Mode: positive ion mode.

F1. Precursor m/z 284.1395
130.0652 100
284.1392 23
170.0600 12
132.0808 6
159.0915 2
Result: Assigned ions: 170.0600 C11H8NO+, 132.0808 C9H10N+, 130.0652 C9H8N+. Level 2: cyclo(L-Trp-L-Pro) | C16H17N3O2 | [M+H]+ | O=C1NC(Cc2c[nH]c3ccccc23)C(=O)N2CCCC12. RT = 4.0 min

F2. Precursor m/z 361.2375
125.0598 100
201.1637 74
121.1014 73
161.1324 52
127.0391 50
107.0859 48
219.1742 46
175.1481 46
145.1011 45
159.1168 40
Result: The ion is C22H33O4+. (p = 1.00). RT = 6.1 min

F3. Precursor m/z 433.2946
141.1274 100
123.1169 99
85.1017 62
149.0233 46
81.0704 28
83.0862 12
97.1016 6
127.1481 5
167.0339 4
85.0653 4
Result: Fragments: 141.1274 C9H17O+, 123.1169 C9H15+. Ion C26H41O5+, likely [M+H]+ of C26H40O5; structure open. (p = 0.83). RT = 7.2 min

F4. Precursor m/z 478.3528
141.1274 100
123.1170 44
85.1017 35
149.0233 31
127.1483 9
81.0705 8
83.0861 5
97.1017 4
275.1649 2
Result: Tentative composition C28H48NO5+. (p = 0.81). RT = 7.2 min

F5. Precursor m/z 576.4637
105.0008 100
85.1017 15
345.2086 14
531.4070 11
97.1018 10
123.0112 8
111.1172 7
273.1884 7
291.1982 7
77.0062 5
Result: Ion C32H66NO5S+, likely [M+NH4]+ of C32H62O5S; structure open. (p = 0.95). RT = 7.2 min

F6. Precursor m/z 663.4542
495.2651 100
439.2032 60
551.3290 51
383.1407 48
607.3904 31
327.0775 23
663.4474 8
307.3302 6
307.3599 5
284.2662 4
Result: Main product ions: 495.2651 C30H40O4P+, 439.2032 C26H32O4P+. Formula C42H63O4P, ion [M+H]+. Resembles Tris(2,4-di-tert-butylphenyl)phosphate (CC(C)(C)c1ccc(OP(=O)(Oc2ccc(C(C)(C)C)cc2C(C)(C)C)Oc2ccc(C(C)(C)C)cc2C(C)(C)C)c(C(C)(C)C)c1) but not peak for peak; possibly an isomer. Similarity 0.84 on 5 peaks. RT = 7.0 min

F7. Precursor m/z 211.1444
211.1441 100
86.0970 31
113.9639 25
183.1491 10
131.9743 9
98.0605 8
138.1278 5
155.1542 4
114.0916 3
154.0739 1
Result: Ion C11H19N2O2+, likely [M+H]+ of C11H18N2O2; structure open. Class: Carboxylic acids and derivatives. (p = 0.92). RT = 0.0 min

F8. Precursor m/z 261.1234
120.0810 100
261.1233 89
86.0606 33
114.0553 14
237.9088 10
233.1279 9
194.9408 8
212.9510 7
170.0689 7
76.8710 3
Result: The precursor loses CO (carbon monoxide) to 233.1279. Marker ions: 120.0810 phenylalanine immonium. [M+H]+ of C14H16N2O3. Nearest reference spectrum cyclo(Phe-4-Hyp), C1C(O)CN2C(=O)C(Cc3ccccc3)NC(=O)C12; the fit is partial, so an isomer is as likely. Ambiguous: cyclo(-L-Phe-D-6-Hyp) (O=C1C(Cc2ccccc2)NC(=O)C2(O)CCCN12) fits too. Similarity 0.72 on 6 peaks. RT = 3.3 min

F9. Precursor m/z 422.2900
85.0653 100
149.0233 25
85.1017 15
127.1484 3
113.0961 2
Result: Tentative composition C24H40NO5+. (p = 0.80). RT = 7.0 min

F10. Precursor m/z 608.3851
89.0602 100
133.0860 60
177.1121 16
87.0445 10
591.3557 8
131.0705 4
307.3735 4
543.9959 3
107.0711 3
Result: Tentative: HO-PEG13-OH (C26H54O14, [M+NH4]+), O(CCOCCOCCOCCOCCO)CCOCCOCCOCCOCCOCCOCCOCCO, or a close isomer. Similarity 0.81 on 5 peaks. RT = 3.6 min

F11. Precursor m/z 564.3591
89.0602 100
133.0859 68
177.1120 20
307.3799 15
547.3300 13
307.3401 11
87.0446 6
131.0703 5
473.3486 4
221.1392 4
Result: Level 3: C24H50O13 | [M+NH4]+ | dodecaethylene glycol or isomer | OCCOCCOCCOCCOCCOCCOCCOCCOCCOCCOCCOCCO. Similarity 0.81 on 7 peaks. RT = 3.7 min

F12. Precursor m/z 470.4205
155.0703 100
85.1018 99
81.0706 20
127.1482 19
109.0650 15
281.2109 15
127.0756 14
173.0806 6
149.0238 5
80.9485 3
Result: The ion is C28H56NO4+. Class: Fatty Acyls. (p = 1.00). RT = 7.3 min

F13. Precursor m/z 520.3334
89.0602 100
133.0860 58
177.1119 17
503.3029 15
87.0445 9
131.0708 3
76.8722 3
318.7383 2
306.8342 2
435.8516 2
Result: Putatively undecaethylene glycol (C22H46O12, [M+NH4]+): OCCOCCOCCOCCOCCOCCOCCOCCOCCOCCOCCO. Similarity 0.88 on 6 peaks. RT = 3.4 min

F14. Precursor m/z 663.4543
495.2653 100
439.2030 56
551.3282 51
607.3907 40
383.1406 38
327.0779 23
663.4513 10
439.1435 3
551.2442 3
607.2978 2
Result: C42H63O4P, seen as [M+H]+. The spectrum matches Tris(2,4-di-tert-butylphenyl)phosphate, CC(C)(C)c1cc(C(C)(C)C)ccc1OP(=O)(Oc1ccc(C(C)(C)C)cc1C(C)(C)C)Oc1ccc(C(C)(C)C)cc1C(C)(C)C (MSI level 2). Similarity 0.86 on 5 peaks. RT = 7.1 min

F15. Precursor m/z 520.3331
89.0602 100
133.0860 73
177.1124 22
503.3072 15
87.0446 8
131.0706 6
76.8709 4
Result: Assigned ions: 133.0860 C6H13O3+, 89.0602 C4H9O2+. Level 2: undecaethylene glycol | C22H46O12 | [M+NH4]+ | OCCOCCOCCOCCOCCOCCOCCOCCOCCOCCOCCO. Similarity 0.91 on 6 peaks. RT = 3.6 min

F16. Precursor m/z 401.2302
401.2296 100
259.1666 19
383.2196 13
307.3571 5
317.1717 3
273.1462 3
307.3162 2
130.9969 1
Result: Ion C22H34NaO5+, likely [M+Na]+ of C22H34O5; structure open. (p = 0.97). RT = 6.1 min.
Possible structures for C22H34O5 [M+Na]+ (probability): CC=C(C)C(O)C(C)C=CC=C(C)CCC(O)CC1=C(C)C(=O)C(C)(O)O1: 0.32; CC=C(C)C(O)C(C)C=CC=C(C)CCC(O)CC(=O)C(C)=C(O)C(C)=O: 0.18; something else: 0.50

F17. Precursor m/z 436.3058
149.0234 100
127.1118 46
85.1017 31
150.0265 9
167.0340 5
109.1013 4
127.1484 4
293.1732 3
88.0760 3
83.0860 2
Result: Assigned ions: 167.0340 C8H7O4+, 149.0234 C8H5O3+, 127.1118 C8H15O+, 85.1017 C6H13+. Tentative composition C25H42NO5+. (p = 0.65). RT = 7.3 min

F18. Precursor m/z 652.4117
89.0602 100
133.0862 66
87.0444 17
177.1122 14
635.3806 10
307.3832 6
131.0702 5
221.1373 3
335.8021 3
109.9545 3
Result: [M+NH4]+ of C28H58O15. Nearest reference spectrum HO-PEG14-OH, OCCOCCOCCOCCOCCOCCOCCOCCOCCOCCOCCOCCOCCOCCO; the fit is partial, so an isomer is as likely. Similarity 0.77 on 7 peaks. RT = 3.8 min

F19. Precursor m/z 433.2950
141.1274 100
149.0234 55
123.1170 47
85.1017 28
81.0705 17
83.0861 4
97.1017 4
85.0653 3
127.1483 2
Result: Assigned ions: 149.0234 C8H5O3+, 141.1274 C9H17O+, 123.1170 C9H15+. Ion C26H41O5+, likely [M+H]+ of C26H40O5; structure open. (p = 0.83). RT = 7.3 min

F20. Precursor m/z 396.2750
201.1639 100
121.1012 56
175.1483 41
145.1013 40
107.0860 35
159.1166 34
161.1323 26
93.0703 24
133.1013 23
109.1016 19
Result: Fragments: 201.1639 C15H21+, 121.1012 C9H13+. Ion C22H38NO5+, likely [M+NH4]+ of C22H34O5; structure open. (p = 0.99). RT = 6.6 min

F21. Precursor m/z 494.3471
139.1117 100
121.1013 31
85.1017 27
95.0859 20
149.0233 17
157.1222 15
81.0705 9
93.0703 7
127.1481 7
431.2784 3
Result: The ion is C28H48NO6+. (p = 0.98). RT = 6.9 min

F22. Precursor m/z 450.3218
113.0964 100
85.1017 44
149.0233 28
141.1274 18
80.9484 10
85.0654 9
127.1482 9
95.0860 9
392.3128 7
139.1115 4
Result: The ion is C26H44NO5+. Class: Benzene and substituted derivatives. (p = 0.99). RT = 7.0 min

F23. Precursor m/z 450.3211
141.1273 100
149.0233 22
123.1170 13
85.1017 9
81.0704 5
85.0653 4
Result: Fragments: 149.0233 C8H5O3+, 141.1273 C9H17O+, 123.1170 C9H15+. The ion is C26H44NO5+. (p = 0.97). RT = 7.3 min

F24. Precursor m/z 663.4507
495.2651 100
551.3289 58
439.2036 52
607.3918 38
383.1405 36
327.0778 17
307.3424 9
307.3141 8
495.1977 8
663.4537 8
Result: Peaks explained: 551.3289 C34H48O4P+, 495.2651 C30H40O4P+, 439.2036 C26H32O4P+. Tentative: Tris(2,4-di-tert-butylphenyl)phosphate (C42H63O4P, [M+H]+), c1(C(C)(C)C)ccc(OP(=O)(Oc2ccc(C(C)(C)C)cc2C(C)(C)C)Oc2ccc(C(C)(C)C)cc2C(C)(C)C)c(C(C)(C)C)c1, or a close isomer. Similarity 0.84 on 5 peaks. RT = 7.3 min

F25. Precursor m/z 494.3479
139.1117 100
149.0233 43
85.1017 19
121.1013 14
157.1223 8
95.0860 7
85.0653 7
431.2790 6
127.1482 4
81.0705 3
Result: Main product ions: 149.0233 C8H5O3+, 139.1117 C9H15O+, 85.1017 C6H13+. The ion is C28H48NO6+. (p = 0.98). RT = 7.1 min

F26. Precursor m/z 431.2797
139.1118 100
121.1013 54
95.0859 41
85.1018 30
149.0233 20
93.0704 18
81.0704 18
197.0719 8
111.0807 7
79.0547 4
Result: Assigned ions: 139.1118 C9H15O+, 121.1013 C9H13+, 95.0859 C7H11+, 85.1018 C6H13+. Formula only (level 4): C26H38O5, [M+H]+. RT = 6.9 min

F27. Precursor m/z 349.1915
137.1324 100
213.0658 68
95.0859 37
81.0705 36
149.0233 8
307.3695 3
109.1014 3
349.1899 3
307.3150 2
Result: Fragments: 213.0658 C12H9N2O2+, 137.1324 C10H17+, 95.0859 C7H11+, 81.0705 C6H9+. Ion C22H25N2O2+, likely [M+H]+ of C22H24N2O2; structure open. (p = 0.78). RT = 6.2 min.
Possible structures for C22H24N2O2 [M+H]+ (probability): 1-hydroxy-7-oxolavanducyanin, CC1=C(Cn2c3cc(=O)ccc-3nc3c(O)cccc32)CCC(C)(C)C1: 0.14; Phenaziterpene A, CC(C)=CCCC(C)=CCOc1cccc2nc3c(O)cccc3nc12: 0.05; Phenazine SC, CC(C)=CCCC(C)=CCOc1ccc(O)c2nc3ccccc3nc12: 0.04; something else: 0.77

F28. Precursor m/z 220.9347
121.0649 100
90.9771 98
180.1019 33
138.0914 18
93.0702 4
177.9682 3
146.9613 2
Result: Unknown. RT = 4.6 min

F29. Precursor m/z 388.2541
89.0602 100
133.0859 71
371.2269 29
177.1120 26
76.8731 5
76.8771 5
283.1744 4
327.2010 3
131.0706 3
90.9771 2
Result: Peaks explained: 371.2269 C16H35O9+, 177.1120 C8H17O4+, 133.0859 C6H13O3+, 89.0602 C4H9O2+. Octaethylene glycol, OCCOCCOCCOCCOCCOCCOCCOCCO; C16H34O9, [M+NH4]+. No standard was run. (p = 0.90). RT = 3.0 min.
Possible structures for C16H34O9 [M+NH4]+ (probability): Octaethylene glycol, OCCOCCOCCOCCOCCOCCOCCOCCO: 0.90; something else: 0.10

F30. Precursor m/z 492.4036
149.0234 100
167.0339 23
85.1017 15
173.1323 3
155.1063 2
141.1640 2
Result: Ion C30H54NO4+, likely [M+NH4]+ of C30H50O4; structure open. (p = 0.92). RT = 7.1 min.
Possible structures for C30H50O4 [M+NH4]+ (probability): Diundecyl phthalate, CCCCCCCCCCCOC(=O)c1ccccc1C(=O)OCCCCCCCCCCC: 0.04; bis(9-methyldecyl) benzene-1,4-dicarboxylate, CC(C)CCCCCCCCOC(=O)c1ccc(C(=O)OCCCCCCCCC(C)C)cc1: 0.03; CCCCCCCCCCCCOC(=O)c1ccc(C(=O)OCCCCCCCCCC)cc1 (in silico): 0.03; something else: 0.90

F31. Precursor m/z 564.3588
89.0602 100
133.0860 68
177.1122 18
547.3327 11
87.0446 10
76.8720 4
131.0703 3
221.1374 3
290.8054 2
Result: Level 2: dodecaethylene glycol | C24H50O13 | [M+NH4]+ | C(COCCOCCOCCOCCOCCOCCOCCOCCO)OCCOCCOCCO. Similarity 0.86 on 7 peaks. RT = 3.5 min

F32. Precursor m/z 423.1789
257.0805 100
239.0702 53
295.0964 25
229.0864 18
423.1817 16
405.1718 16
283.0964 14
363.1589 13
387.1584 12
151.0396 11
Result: The ion is C25H27O6+. (p = 0.92). RT = 6.4 min

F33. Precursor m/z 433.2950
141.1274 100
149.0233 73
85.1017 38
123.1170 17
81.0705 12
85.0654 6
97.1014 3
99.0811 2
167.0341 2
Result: Ion C26H41O5+, likely [M+H]+ of C26H40O5; structure open. (p = 0.83). RT = 7.4 min

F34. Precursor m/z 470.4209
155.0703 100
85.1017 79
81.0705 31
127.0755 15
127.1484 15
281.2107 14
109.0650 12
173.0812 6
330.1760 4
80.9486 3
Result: The ion is C28H56NO4+. Class: Fatty Acyls. (p = 1.00). RT = 7.4 min

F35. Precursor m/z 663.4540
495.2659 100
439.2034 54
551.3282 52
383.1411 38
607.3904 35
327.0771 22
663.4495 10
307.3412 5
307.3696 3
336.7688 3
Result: Peaks explained: 551.3282 C34H48O4P+, 495.2659 C30H40O4P+, 439.2034 C26H32O4P+. [M+H]+ of Tris(2,4-di-tert-butylphenyl)phosphate (C42H63O4P); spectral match. CC(C)(C)c1ccc(OP(=O)(Oc2ccc(C(C)(C)C)cc2C(C)(C)C)Oc2ccc(C(C)(C)C)cc2C(C)(C)C)c(C(C)(C)C)c1. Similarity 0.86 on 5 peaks. RT = 7.2 min

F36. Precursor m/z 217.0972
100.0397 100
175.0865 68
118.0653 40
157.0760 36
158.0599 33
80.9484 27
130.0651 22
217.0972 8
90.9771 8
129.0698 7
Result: The ion is C12H13N2O2+. (p = 1.00). RT = 3.9 min

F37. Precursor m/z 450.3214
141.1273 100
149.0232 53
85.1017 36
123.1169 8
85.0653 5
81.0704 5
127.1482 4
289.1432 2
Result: Peaks explained: 149.0232 C8H5O3+, 141.1273 C9H17O+. The ion is C26H44NO5+. (p = 0.97). RT = 7.4 min

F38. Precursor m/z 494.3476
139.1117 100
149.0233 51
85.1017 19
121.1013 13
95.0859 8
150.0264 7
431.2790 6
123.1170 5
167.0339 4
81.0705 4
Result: Assigned ions: 431.2790 C26H39O5+, 149.0233 C8H5O3+, 139.1117 C9H15O+, 121.1013 C9H13+, 95.0859 C7H11+, 85.1017 C6H13+. The ion is C28H48NO6+. (p = 0.98). RT = 7.2 min

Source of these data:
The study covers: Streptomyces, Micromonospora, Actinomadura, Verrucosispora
MS platform: Q Exactive
Study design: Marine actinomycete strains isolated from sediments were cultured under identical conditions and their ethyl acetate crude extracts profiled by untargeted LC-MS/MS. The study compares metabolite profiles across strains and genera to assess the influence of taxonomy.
Material: bacterial culture crude extract
Method: Q Exactive, C18, positive mode
Time: 7 days
Extract: ethyl acetate
Strain: PTE-042
Medium: medium A1
Study: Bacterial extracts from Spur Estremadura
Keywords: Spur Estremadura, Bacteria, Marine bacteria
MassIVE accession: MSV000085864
